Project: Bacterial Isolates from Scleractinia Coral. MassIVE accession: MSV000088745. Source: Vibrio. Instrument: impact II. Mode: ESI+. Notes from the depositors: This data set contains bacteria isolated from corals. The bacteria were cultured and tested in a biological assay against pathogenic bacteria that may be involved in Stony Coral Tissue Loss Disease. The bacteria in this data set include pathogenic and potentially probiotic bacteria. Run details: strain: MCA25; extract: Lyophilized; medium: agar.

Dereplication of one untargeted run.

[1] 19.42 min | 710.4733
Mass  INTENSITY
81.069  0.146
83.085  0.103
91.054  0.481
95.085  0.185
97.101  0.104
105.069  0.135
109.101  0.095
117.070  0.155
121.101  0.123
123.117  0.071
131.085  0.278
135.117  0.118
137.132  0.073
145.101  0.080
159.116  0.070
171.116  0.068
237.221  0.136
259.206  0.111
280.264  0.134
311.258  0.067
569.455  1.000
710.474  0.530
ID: Fragments are those of a phosphatidylethanolamine. Mass fits PE 34:5, C39H68NO8P, as [M+H]+.
Peak formulas, by exact mass: 710.474 precursor; 569.455 C37H61O4+; 311.258 C19H35O3+; 280.264 C18H34NO+; 259.206 C18H27O+; 237.221 C16H29O+; 171.116 C13H15+; 159.116 C12H15+; 145.101 C11H13+; 137.132 C10H17+; 135.117 C10H15+; 131.085 C10H11+; 123.117 C9H15+; 121.101 C9H13+; 117.070 C9H9+; 109.101 C8H13+; 105.069 C8H9+; 97.101 C7H13+; 95.085 C7H11+; 91.054 C7H7+; 83.085 C6H11+; 81.069 C6H9+

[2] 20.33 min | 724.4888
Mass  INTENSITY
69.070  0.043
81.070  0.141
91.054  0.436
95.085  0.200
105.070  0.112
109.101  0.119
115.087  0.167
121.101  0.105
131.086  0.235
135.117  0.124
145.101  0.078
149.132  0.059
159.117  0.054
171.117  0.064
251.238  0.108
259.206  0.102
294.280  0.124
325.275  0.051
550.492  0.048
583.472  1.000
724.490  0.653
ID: PE 35:5, C40H70NO8P, [M+H]+; phosphatidylethanolamine by its class-specific fragments. Only the total of carbons and double bonds is known.
Peak formulas, by exact mass: 724.490 precursor; 583.472 C38H63O4+; 325.275 C20H37O3+; 294.280 C19H36NO+; 259.206 C18H27O+; 251.238 C17H31O+; 171.117 C13H15+; 159.117 C12H15+; 149.132 C11H17+; 145.101 C11H13+; 135.117 C10H15+; 131.086 C10H11+; 121.101 C9H13+; 109.101 C8H13+; 105.070 C8H9+; 95.085 C7H11+; 91.054 C7H7+; 81.070 C6H9+; 69.070 C5H9+

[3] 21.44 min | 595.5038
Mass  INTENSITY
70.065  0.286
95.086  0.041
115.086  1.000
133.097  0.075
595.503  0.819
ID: Composition C35H67N2O5+; not identified further. Likely class: Carboxylic acids and derivatives.
Peak formulas, by exact mass: 595.503 precursor; 133.097 C5H13N2O2+; 115.086 C5H11N2O+; 95.086 C7H11+; 70.065 C4H8N+

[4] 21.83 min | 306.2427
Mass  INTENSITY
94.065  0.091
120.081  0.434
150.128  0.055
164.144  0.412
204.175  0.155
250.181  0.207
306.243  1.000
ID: Composition C19H32NO2+; not identified further.
Peak formulas, by exact mass: 306.243 precursor; 250.181 C15H24NO2+ loss of C4H8; 204.175 C14H22N+; 164.144 C11H18N+; 150.128 C10H16N+; 120.081 C8H10N+; 94.065 C6H8N+

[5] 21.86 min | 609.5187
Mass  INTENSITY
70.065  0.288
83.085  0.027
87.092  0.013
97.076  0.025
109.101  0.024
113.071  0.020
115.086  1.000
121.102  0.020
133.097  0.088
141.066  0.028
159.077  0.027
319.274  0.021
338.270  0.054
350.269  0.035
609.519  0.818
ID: Ion C36H69N2O5+, likely [M+H]+ of C36H68N2O5; structure open. Likely class: Carboxylic acids and derivatives.
Structure candidates for C36H68N2O5 [M+H]+, most likely first: CCCCCCC=CCCCCCCCC(=O)OC(CCCCCCC)CCCCCCC(=O)NC(CCCN)C(=O)O: 15%; CCCCCC=CCCCCCCCC(=O)OC(CCCCCCCC)CCCCCCC(=O)NC(CCCN)C(=O)O: 4%; CCCCCCC=CCCCCCCCC(=O)OC(CCCCCCCCCCCC)CC(=O)NC(CCCN)C(=O)O (in silico): 4%; CCCCCCC=CCCCCCCCC(=O)OC(CCCCCCCC)CCCCCC(=O)NC(CCCN)C(=O)O (in silico): 3%; not listed: 74%
Peak formulas, by exact mass: 609.519 precursor; 338.270 C20H36NO3+; 133.097 C5H13N2O2+; 115.086 C5H11N2O+; 70.065 C4H8N+

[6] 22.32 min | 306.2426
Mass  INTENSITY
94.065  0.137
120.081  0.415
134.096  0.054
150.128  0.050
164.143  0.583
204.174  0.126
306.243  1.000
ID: Composition C19H32NO2+; not identified further.
Peak formulas, by exact mass: 306.243 precursor; 204.174 C14H22N+; 164.143 C11H18N+; 150.128 C10H16N+; 134.096 C9H12N+; 120.081 C8H10N+; 94.065 C6H8N+

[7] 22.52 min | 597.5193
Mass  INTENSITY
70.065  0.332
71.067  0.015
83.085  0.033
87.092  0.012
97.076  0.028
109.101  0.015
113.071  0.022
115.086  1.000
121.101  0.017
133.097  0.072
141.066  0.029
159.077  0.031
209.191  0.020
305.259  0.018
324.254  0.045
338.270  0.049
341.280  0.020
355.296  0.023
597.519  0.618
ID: Ion C35H69N2O5+, likely [M+H]+ of C35H68N2O5; structure open.
Structure candidates for C35H68N2O5 [M+H]+, most likely first: CCCCCCCCCCCCCCCC(=O)OC(CCCCCCCCCCC)CC(=O)NC(CCCN)C(=O)O (in silico): 17%; CCCCCCCCCCCCCCCC(=O)OC(CCCCCC)CCCCCCC(=O)NC(CCCN)C(=O)O: 13%; not listed: 70%
Peak formulas, by exact mass: 597.519 precursor; 338.270 C20H36NO3+; 324.254 C19H34NO3+; 133.097 C5H13N2O2+; 115.086 C5H11N2O+; 70.065 C4H8N+

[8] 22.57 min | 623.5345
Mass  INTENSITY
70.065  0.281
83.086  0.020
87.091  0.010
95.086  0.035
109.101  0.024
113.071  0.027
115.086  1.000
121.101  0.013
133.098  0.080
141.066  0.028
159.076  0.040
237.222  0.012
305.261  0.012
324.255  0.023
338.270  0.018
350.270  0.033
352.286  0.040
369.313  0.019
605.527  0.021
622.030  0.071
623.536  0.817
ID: Ion C37H71N2O5+, likely [M+H]+ of C37H70N2O5; structure open. Likely class: Carboxylic acids and derivatives.
Structure candidates for C37H70N2O5 [M+H]+, most likely first: CCCCCCC=CCCCCCCCC(=O)OC(CCCCCCCCCCCCC)CC(=O)NC(CCCN)C(=O)O (in silico): 12%; CCCCCCC=CCCCCCCCC(=O)OC(CCCCCCCC)CCCCCCC(=O)NC(CCCN)C(=O)O: 10%; CCCCCCC=CCCCCCCCC(=O)OC(CCCCCCC)CCCCCCCC(=O)NC(CCCN)C(=O)O (in silico): 3%; not listed: 75%
Peak formulas, by exact mass: 623.536 precursor; 352.286 C21H38NO3+; 133.098 C5H13N2O2+; 115.086 C5H11N2O+; 70.065 C4H8N+

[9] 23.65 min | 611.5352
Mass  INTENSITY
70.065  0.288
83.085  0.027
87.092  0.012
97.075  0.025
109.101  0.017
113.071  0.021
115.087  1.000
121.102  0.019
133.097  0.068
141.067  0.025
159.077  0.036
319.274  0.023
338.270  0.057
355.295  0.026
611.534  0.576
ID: Ion C36H71N2O5+, likely [M+H]+ of C36H70N2O5; structure open.
Structure candidates for C36H70N2O5 [M+H]+, most likely first: CCCCCCCCCCCCCCCC(=O)OC(CCCCCCC)CCCCCCC(=O)NC(CCCN)C(=O)O: 9%; CCCCCCCCCCCCCCCC(=O)OC(CCCCCCCCCCCC)CC(=O)NC(CCCN)C(=O)O (in silico): 6%; not listed: 85%
Peak formulas, by exact mass: 611.534 precursor; 338.270 C20H36NO3+; 133.097 C5H13N2O2+; 115.087 C5H11N2O+; 70.065 C4H8N+

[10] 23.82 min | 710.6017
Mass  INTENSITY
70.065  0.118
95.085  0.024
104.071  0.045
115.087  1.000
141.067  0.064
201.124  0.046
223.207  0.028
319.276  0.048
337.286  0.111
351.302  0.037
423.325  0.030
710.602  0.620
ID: Composition C41H80N3O6+; not identified further.
Peak formulas, by exact mass: 710.602 precursor; 337.286 C20H37N2O2+; 319.276 C20H35N2O+; 201.124 C9H17N2O3+; 141.067 C6H9N2O2+; 115.087 C5H11N2O+; 104.071 C4H10NO2+; 70.065 C4H8N+
